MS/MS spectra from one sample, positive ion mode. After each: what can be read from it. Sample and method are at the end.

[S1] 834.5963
ions = {775.6073: 786, 774.6653: 999, 773.6832: 99, 651.6194: 90, 650.6081: (138, "C41H80NO4+"), 649.6180: 29, 184.0716: (534, "C9H12O4+•")}
What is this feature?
phosphatidylcholine; PC 40:6; C48H84NO8P; [M+H]+. Sum composition; the individual chains are not resolved. Elutes at 19.8 min.

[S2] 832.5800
ions = {832.5787: (191, "precursor"), 773.5070: (405, "C43H75NaO8P+ (C3H9N lost)"), 649.5152: 999, 627.5333: (235, "C41H71O4+"), 491.2521: 29, 184.0730: 50, 146.9816: (435, "C2H5NaO4P+")}
Identity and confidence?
C46H84NNaO8P+; most likely C46H84NO8P as [M+Na]+. No structure assigned. Class: Glycerophospholipids. Elutes at 19.9 min.

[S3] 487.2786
ions = {487.2782: (999, "precursor"), 443.2525: (30, "C21H41NaO6P+ (C2H4O lost)"), 363.2865: 6, 341.3045: (166, "C21H41O3+"), 176.9921: 6, 146.9816: (219, "C2H5NaO4P+")}
What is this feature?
C23H45NaO7P+; most likely C23H45O7P as [M+Na]+. No structure assigned. Class: Glycerophospholipids. Elutes at 9.2 min.
Structure candidates for C23H45O7P [M+Na]+, most likely first: CCCCCCCCCCCCCCCCCC(=O)OCC(O)COP1(=O)OCCO1 (in silico) 0.19; not listed 0.81

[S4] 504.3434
ions = {504.3442: (999, "precursor"), 446.2752: 22, 445.2711: (155, "C23H42O6P+ (C3H9N lost)"), 309.2786: 6, 265.2525: 6, 184.0732: (12, "C5H15NO4P+"), 181.0260: (18, "C5H10O5P+"), 163.0155: (40, "C5H8O4P+"), 124.9998: (22, "C2H6O4P+")}
Best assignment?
The ion is C26H51NO6P+. Elutes at 7.8 min.

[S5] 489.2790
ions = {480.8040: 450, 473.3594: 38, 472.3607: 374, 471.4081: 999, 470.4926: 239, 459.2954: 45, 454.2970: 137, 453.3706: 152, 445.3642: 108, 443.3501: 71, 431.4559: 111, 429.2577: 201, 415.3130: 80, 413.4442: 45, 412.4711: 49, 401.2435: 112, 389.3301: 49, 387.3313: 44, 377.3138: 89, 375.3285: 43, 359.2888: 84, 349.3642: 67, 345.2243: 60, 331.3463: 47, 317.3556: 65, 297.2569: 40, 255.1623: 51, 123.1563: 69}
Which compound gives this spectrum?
No confident match or formula. Elutes at 10.8 min.

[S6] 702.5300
ions = {503.3051: (110, "C22H47O12+"), 459.2796: 27, 265.1638: 25, 221.1380: (59, "C10H21O5+"), 177.1118: (334, "C8H17O4+"), 175.0962: 38, 133.0857: (999, "C6H13O3+"), 131.0701: (46, "C6H11O3+")}
Identity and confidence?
C35H76NO12+; most likely C35H72O12 as [M+NH4]+. No structure assigned. Class: Organooxygen compounds. Elutes at 7.3 min.
Structure candidates for C35H72O12 [M+NH4]+, most likely first: CCCCCCCCCCCCCOCCOCCOCCOCCOCCOCCOCCOCCOCCOCCOCCO 0.26; CC(C)CCCCCCCCCCOCCOCCOCCOCCOCCOCCOCCOCCOCCOCCOCCO 0.11; not listed 0.63

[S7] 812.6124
ions = {793.9523: 23, 753.7042: 41, 752.6970: 453, 751.6688: 109, 649.8449: 22, 631.6229: 25, 628.7665: 48, 627.7380: 26, 550.5767: 28, 185.1617: 41, 184.0736: (999, "C5H15NO4P+")}
What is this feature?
phosphatidylcholine; PC 38:3; C46H86NO8P; [M+H]+. Elutes at 21.0 min.

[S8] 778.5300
ions = {778.5337: (245, "precursor"), 719.4606: 473, 595.4686: 999, 573.4861: 317, 463.2211: (35, "C23H37NaO6P+"), 184.0730: 45, 146.9815: (575, "C2H5NaO4P+")}
Identity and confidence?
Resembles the [M+Na]+ spectrum of PC 34:1 (m/z 782.5670); the precursor differs by -H4. So [M+Na]+ of C42H78NO8P. Most simply four fewer hydrogens (two more double bonds or rings), position undetermined. The link is tentative. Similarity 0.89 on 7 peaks. Elutes at 17.7 min.

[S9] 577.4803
ions = {577.4825: (999, "precursor"), 559.4707: (617, "C36H63O4+ (H2O lost)"), 541.4606: (452, "C36H61O3+ (2 H2O lost)"), 523.4498: (116, "C36H59O2+ (3 H2O lost)"), 513.4656: (62, "C35H61O2+ (CH2O2 + H2O lost)"), 433.3667: (84, "C28H49O3+"), 429.3715: (34, "C29H49O2+"), 415.3549: (41, "C28H47O2+"), 401.3399: (34, "C27H45O2+"), 391.3564: (61, "C26H47O2+"), 375.3609: (56, "C26H47O+"), 357.3512: (36, "C26H45+"), 289.2513: (27, "C20H33O+"), 279.2313: (191, "C18H31O2+"), 277.2154: (28, "C18H29O2+"), 263.2362: (45, "C18H31O+"), 203.1277: (48, "C10H19O4+"), 185.1169: (87, "C10H17O3+"), 171.1012: (30, "C9H15O3+"), 139.1116: (144, "C9H15O+"), 137.1323: (33, "C10H17+"), 135.1167: (31, "C10H15+"), 125.0958: (45, "C8H13O+"), 123.1166: (34, "C9H15+"), 121.1009: (102, "C9H13+"), 109.1009: (43, "C8H13+"), 97.1008: (49, "C7H13+"), 95.0851: (57, "C7H11+")}
Best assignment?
The ion is C36H65O5+. Elutes at 8.7 min.

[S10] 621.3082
ions = {621.3088: (888, "precursor"), 565.2466: (106, "C29H43O7P2+ (C4H8 lost)"), 509.1841: (999, "C25H35O7P2+"), 453.1218: (430, "C21H27O7P2+"), 433.1528: (231, "C19H31O7P2+"), 397.0594: (70, "C17H19O7P2+"), 377.0900: (43, "C15H23O7P2+"), 335.1763: (236, "C19H28O3P+"), 321.0284: 24, 297.1244: (45, "C15H22O4P+"), 279.1138: (459, "C15H20O3P+"), 271.2049: (388, "C19H27O+"), 243.1740: (66, "C17H23O+"), 241.1947: 34, 241.0618: 36, 231.0775: 23, 223.0514: (367, "C11H12O3P+"), 215.1425: (229, "C15H19O+"), 213.1632: (81, "C16H21+"), 205.0407: 21, 197.1320: 22, 193.0408: 63, 159.0801: (68, "C11H11O+"), 147.1165: 25, 121.1009: 20}
What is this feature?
C33H51O7P2+; most likely C33H50O7P2 as [M+H]+. No structure assigned. Class: Benzene and substituted derivatives. Elutes at 12.4 min.
Structure candidates for C33H50O7P2 [M+H]+, most likely first: CC(C)(C)c1ccc(OP2OCC3(CO2)COP(=O)(Oc2ccc(C(C)(C)C)cc2C(C)(C)C)OC3)c(C(C)(C)C)c1 0.30; CC(C)(C)c1ccc(OP2(=O)OCC3(CO2)COP(=O)(c2ccc(C(C)(C)C)cc2C(C)(C)C)OC3)c(C(C)(C)C)c1 (in silico) 0.04; not listed 0.66

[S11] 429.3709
ions = {429.3716: (518, "precursor"), 411.3610: 37, 401.3402: (59, "C27H45O2+ (C2H4 lost)"), 373.3091: 31, 331.2627: 21, 317.2469: 33, 303.2313: (46, "C20H31O2+"), 289.2152: (40, "C19H29O2+"), 275.1993: 39, 261.1840: 28, 247.1686: 36, 233.1530: (62, "C15H21O2+"), 219.1373: (109, "C14H19O2+"), 215.1424: 24, 205.1218: (141, "C13H17O2+"), 201.1267: 33, 191.1061: (108, "C12H15O2+"), 189.1271: 25, 187.1113: 20, 177.0906: (80, "C11H13O2+"), 175.1112: (49, "C12H15O+"), 165.0905: (999, "C10H13O2+"), 163.1114: (181, "C11H15O+"), 149.0957: (63, "C10H13O+"), 109.1008: 21, 95.0850: 23}
Which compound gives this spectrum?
The ion is C29H49O2+. Elutes at 16.1 min.

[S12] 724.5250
ions = {365.2640: 67, 364.2606: (445, "C18H39NO4P+"), 362.2767: 188, 361.2733: (999, "C23H37O3+"), 269.2258: (103, "C20H29+"), 266.2838: (328, "C18H36N+"), 203.1791: (242, "C15H23+"), 185.1322: (47, "C14H17+"), 175.1479: (45, "C13H19+"), 171.1167: (73, "C13H15+"), 161.1323: (56, "C12H17+"), 157.1010: (76, "C12H13+"), 147.1167: (80, "C11H15+"), 145.1011: (65, "C11H13+"), 135.1166: (64, "C10H15+"), 133.1010: (142, "C10H13+"), 131.0854: (97, "C10H11+"), 129.0545: (157, "C6H9O3+"), 121.1009: (119, "C9H13+"), 119.0853: (197, "C9H11+"), 117.0697: (77, "C9H9+"), 109.1009: (62, "C8H13+"), 107.0852: (92, "C8H11+"), 105.0695: (116, "C8H9+"), 97.0644: (46, "C6H9O+"), 95.0851: (118, "C7H11+"), 93.0695: (107, "C7H9+"), 91.0538: (131, "C7H7+")}
Identity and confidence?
The ion is C41H75NO7P+. Class: Glycerophospholipids. Elutes at 20.2 min.

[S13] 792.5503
ions = {733.5128: (48, "C43H74O7P+ (C2H5NO lost)"), 651.5330: (999, "C43H71O4+"), 385.2728: (47, "C25H37O3+"), 354.2784: (63, "C24H36NO+"), 341.3042: (102, "C21H41O3+"), 310.3098: 31, 267.2672: (43, "C18H35O+"), 201.1633: 31, 184.0729: (133, "C5H15NO4P+"), 159.1164: (40, "C12H15+"), 146.9816: 33, 145.1008: (57, "C11H13+"), 143.0851: 27, 133.1008: (48, "C10H13+"), 131.0852: (87, "C10H11+"), 129.0695: 30, 123.1165: 38, 121.1010: 30, 119.0852: (60, "C9H11+"), 117.0696: (54, "C9H9+"), 111.1165: 25, 109.1008: (72, "C8H13+"), 107.0851: 37, 105.0694: (60, "C8H9+"), 97.1007: (45, "C7H13+"), 95.0851: (103, "C7H11+"), 93.0694: (54, "C7H9+"), 91.0537: (80, "C7H7+")}
What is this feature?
The ion is C45H79NO8P+. Elutes at 20.8 min.

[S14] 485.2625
ions = {485.2629: (999, "precursor"), 441.2365: (30, "C21H39NaO6P+ (C2H4O lost)"), 361.2706: (9, "C21H38NaO3+"), 339.2884: (148, "C21H39O3+"), 176.9919: 7, 146.9815: (209, "C2H5NaO4P+")}
What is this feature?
C23H43NaO7P+; most likely C23H43O7P as [M+Na]+. No structure assigned. Class: Glycerophospholipids. Elutes at 7.8 min.
Structure candidates for C23H43O7P [M+Na]+, most likely first: CCCCCCCCC=CCCCCCCCC(=O)OCC(O)COP1(=O)OCCO1 (in silico) 0.17; C=COP(=O)(O)OCC(O)COC(=O)CCCCCCCC=CCCCCCCCC (in silico) 0.03; not listed 0.80

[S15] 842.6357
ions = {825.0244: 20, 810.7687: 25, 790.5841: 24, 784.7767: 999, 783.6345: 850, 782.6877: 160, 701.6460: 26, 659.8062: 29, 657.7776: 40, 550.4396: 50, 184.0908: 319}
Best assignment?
Unassigned. Elutes at 19.7 min.

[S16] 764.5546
ions = {764.5551: (69, "precursor"), 705.4815: (689, "C39H71NaO7P+ (C3H9N lost)"), 623.5004: 27, 581.4897: 225, 559.5072: (152, "C37H67O3+"), 279.2678: (293, "C19H35O+"), 184.0732: 24, 146.9816: (999, "C2H5NaO4P+"), 135.1166: 37, 123.1166: 24, 121.1009: (40, "C9H13+"), 109.1009: 37, 107.0852: 21, 97.1007: 21, 97.0644: 30, 95.0851: (49, "C7H11+")}
Best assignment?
C42H80NNaO7P+; most likely C42H80NO7P as [M+Na]+. No structure assigned. Elutes at 20.0 min.

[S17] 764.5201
ions = {623.5021: (999, "C41H67O4+"), 385.2729: (54, "C25H37O3+"), 354.2781: (81, "C24H36NO+"), 313.2731: (123, "C19H37O3+"), 282.2782: (48, "C18H36NO+"), 239.2364: (91, "C16H31O+"), 201.1632: (42, "C15H21+"), 184.0730: (67, "C5H15NO4P+"), 173.1319: 34, 161.1321: 34, 159.1163: (53, "C12H15+"), 147.1168: 36, 145.1009: (83, "C11H13+"), 143.0852: 38, 133.1008: (65, "C10H13+"), 131.0853: (123, "C10H11+"), 129.0695: 40, 123.1165: (49, "C9H15+"), 121.1008: (44, "C9H13+"), 119.0852: (91, "C9H11+"), 117.0695: (76, "C9H9+"), 109.1008: (102, "C8H13+"), 107.0851: (55, "C8H11+"), 105.0695: (82, "C8H9+"), 97.1007: 35, 95.0850: (147, "C7H11+"), 93.0694: (85, "C7H9+"), 91.0537: (109, "C7H7+")}
What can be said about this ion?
The ion is C43H75NO8P+. Elutes at 18.8 min.

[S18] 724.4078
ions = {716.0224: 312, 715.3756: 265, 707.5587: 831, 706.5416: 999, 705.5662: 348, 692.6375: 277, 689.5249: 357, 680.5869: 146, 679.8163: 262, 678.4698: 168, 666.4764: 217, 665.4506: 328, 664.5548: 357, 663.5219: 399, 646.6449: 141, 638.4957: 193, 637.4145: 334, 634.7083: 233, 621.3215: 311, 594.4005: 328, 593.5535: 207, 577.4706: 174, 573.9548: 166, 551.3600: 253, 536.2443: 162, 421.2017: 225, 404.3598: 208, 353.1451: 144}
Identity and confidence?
No annotation. Elutes at 8.0 min.

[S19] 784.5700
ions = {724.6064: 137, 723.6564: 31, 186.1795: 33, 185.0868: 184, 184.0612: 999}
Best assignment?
Unassigned. Elutes at 19.0 min.

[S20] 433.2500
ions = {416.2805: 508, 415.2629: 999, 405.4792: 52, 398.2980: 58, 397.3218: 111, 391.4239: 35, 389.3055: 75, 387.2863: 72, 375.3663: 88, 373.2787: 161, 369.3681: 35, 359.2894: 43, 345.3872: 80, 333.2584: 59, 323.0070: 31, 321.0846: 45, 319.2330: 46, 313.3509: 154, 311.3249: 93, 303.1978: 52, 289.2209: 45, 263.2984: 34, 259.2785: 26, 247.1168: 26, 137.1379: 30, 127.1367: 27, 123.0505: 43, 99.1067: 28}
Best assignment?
No confident match or formula. Elutes at 11.1 min.

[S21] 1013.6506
ions = {518.3209: 500, 459.2477: 999, 146.9816: 31, 104.1067: (523, "C5H14NO+")}
Identity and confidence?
The ion is C48H100N2NaO14P2+. Class: Glycerophospholipids. Elutes at 7.6 min.

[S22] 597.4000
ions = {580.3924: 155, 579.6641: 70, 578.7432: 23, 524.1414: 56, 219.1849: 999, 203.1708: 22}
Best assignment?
No confident match or formula. Elutes at 9.3 min.

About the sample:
Instrument: LTQ Velos ETD
Preparation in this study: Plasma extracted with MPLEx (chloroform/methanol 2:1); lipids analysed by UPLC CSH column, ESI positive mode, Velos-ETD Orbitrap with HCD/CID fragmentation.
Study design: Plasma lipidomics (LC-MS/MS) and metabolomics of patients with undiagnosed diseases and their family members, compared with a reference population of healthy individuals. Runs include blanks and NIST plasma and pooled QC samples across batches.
Method: LC-MS/MS lipidomics, positive mode
Run type: pooled QC
Study: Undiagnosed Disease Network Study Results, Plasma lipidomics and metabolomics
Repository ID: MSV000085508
